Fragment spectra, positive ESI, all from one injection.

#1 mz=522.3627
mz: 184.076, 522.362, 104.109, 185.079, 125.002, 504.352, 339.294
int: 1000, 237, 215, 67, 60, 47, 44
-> The ion is C26H53NO7P+. Class: Glycerophospholipids. Elutes at 431 s.
Annotated peaks: 184.076 C12H10NO+; 125.002 C2H6O4P+; 104.109 C5H14NO+

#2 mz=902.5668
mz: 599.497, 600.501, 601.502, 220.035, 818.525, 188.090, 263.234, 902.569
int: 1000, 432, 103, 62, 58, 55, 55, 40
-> Likely formula C47H84NO13P ([M+H]+, ion C47H85NO13P+). Class: Glycerophospholipids. Elutes at 613 s.
Annotated peaks: 902.569 C47H85NO13P+ precursor; 263.234 C18H31O+; 188.090 C8H14NO4+
Ranked candidates for C47H84NO13P [M+H]+: CCCCCC=CCC=CCCCCCCCC(=O)OCC(COP(=O)(O)OCCNCC1(O)OCC(O)C(O)C1O)OC(=O)CCCCCCCC=CCC=CCCCCC (in silico) (22%); other (78%)

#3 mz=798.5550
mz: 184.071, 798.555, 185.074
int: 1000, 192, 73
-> [M+H]+ of PC 36:4;O, C44H80NO9P. Elutes at 585 s.
Annotated peaks: 184.071 C5H15NO4P+

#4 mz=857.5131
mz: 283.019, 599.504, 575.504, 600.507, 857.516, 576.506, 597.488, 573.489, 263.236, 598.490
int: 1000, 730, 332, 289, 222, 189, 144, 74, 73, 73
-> [M+Na]+ of PI 34:2, C43H79O13P. Elutes at 794 s.

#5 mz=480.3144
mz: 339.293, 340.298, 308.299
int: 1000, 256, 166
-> The ion is C23H47NO7P+. Class: Glycerophospholipids. Elutes at 428 s.
Annotated peaks: 339.293 C21H39O3+ (loss of C2H8NO4P)

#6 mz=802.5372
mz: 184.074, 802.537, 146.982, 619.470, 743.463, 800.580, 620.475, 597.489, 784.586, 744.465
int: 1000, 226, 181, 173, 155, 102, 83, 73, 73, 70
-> The ion is C44H78NNaO8P+. Class: Glycerophospholipids. Elutes at 791 s.
Annotated peaks: 802.537 C44H78NNaO8P+ precursor; 743.463 C41H69NaO8P+ (loss of C3H9N); 146.982 C2H5NaO4P+

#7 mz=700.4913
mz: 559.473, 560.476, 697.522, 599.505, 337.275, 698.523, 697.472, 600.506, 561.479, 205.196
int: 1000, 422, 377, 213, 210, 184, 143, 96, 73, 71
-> Lipid: PE 33:3 (C38H70NO8P, [M+H]+). Elutes at 625 s.
Annotated peaks: 559.473 C36H63O4+ (loss of C2H8NO4P); 337.275 C21H37O3+; 205.196 C15H25+

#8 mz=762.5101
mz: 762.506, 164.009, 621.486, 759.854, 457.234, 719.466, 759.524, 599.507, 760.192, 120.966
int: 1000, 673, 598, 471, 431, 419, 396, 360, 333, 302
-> The ion is C41H74NNaO8P+. Class: Glycerophospholipids. Another ion of the same compound would help confirm this. Elutes at 786 s.
Annotated peaks: 762.506 C41H74NNaO8P+ precursor; 719.466 C39H69NaO8P+ (loss of C2H5N)

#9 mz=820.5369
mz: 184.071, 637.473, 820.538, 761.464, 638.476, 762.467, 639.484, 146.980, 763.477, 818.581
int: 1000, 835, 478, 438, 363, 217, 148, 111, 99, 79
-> The ion is C44H80NNaO9P+. Class: Glycerophospholipids. Elutes at 586 s.

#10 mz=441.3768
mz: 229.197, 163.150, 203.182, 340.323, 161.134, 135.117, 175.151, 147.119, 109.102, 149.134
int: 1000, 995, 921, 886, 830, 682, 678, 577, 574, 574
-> The ion is C30H49O2+. Class: Prenol lipids. Elutes at 467 s.
Annotated peaks: 229.197 C17H25+; 163.150 C12H19+; 161.134 C12H17+; 147.119 C11H15+; 135.117 C10H15+; 109.102 C8H13+

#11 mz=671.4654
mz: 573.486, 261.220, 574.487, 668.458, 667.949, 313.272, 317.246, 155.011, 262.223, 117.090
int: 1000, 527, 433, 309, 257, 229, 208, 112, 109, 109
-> Likely formula C37H67O8P ([M+H]+, ion C37H68O8P+). Class: Glycerophospholipids. Elutes at 619 s.
Annotated peaks: 573.486 C37H65O4+ (loss of H3PO4); 317.246 C21H33O2+; 313.272 C19H37O3+; 261.220 C18H29O+; 155.011 C3H8O5P+; 117.090 C6H13O2+

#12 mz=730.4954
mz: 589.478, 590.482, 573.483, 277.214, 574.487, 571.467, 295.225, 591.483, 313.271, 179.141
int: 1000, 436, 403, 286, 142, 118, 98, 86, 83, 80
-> Likely formula C39H72NO9P ([M+H]+, ion C39H73NO9P+). Class: Glycerophospholipids. Elutes at 576 s.
Annotated peaks: 313.271 C19H37O3+; 295.225 C18H31O3+; 277.214 C18H29O2+; 179.141 C12H19O+

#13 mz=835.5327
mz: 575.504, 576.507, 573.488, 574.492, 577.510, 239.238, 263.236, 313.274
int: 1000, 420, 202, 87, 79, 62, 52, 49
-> Likely formula C43H79O13P ([M+H]+, ion C43H80O13P+). Class: Glycerophospholipids. Elutes at 794 s.
Annotated peaks: 575.504 C37H67O4+; 573.488 C37H65O4+; 313.274 C19H37O3+; 263.236 C18H31O+; 239.238 C16H31O+

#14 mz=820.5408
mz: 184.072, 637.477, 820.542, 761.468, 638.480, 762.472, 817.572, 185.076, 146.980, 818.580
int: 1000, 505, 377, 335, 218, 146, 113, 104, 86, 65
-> The ion is C44H80NNaO9P+. Class: Glycerophospholipids. Elutes at 555 s.
Annotated peaks: 820.542 C44H80NNaO9P+ precursor; 761.468 C41H71NaO9P+ (loss of C3H9N)

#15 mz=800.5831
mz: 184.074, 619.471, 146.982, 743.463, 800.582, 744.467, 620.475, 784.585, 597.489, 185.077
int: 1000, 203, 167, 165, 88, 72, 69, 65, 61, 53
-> [M+H]+ of PC 36:3;O, C44H82NO9P. Elutes at 789 s.
Annotated peaks: 800.582 C44H83NO9P+ precursor; 597.489 C32H70O7P+

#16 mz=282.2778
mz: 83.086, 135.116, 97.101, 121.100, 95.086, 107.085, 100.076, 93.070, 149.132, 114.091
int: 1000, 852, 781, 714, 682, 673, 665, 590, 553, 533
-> Level 3: C18H35NO | [M+H]+ | FA 18:1 amide or isomer. The chain is known only by its carbons and double bonds. Elutes at 510 s.
Annotated peaks: 149.132 C11H17+ (loss of C7H19NO); 135.116 C10H15+ (loss of C8H21NO); 121.100 C9H13+ (loss of C9H23NO); 114.091 C6H12NO+ (loss of C12H24); 107.085 C8H11+ (loss of C10H25NO); 100.076 C5H10NO+ (loss of C13H26); 97.101 C7H13+ (loss of C11H23NO); 95.086 C7H11+ (loss of C11H25NO); 93.070 C7H9+ (loss of C11H27NO); 83.086 C6H11+ (loss of C12H25NO)

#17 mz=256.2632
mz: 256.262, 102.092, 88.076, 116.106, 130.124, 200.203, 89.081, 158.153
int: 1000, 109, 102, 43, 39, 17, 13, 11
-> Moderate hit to Palmitamide, C(C)CCCCCCCCCCCCCC(N)=O; C16H33NO as [M+H]+. The formula is firmer than the structure. Chain, branch and double-bond positions are not determined. Class: Fatty Acyls. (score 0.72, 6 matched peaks). Elutes at 500 s.
Annotated peaks: 256.262 C16H34NO+ precursor; 158.153 C9H20NO+ (loss of C7H14); 130.124 C7H16NO+ (loss of C9H18); 116.106 C6H14NO+ (loss of C10H20); 102.092 C5H12NO+ (loss of C11H22); 88.076 C4H10NO+ (loss of C12H24)

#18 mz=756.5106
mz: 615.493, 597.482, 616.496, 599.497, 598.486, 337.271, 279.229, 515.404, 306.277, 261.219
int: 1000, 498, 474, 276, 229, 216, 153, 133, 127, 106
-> Likely formula C41H74NO9P ([M+H]+, ion C41H75NO9P+). Elutes at 574 s.
Annotated peaks: 337.271 C21H37O3+; 306.277 C20H36NO+; 279.229 C18H31O2+; 261.219 C18H29O+

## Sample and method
Source given for the study: food metagenome
Acquired on: maXis
This injection: method: dilution 1x; material: soylent
Study: GFOP - subsets - Qemistree
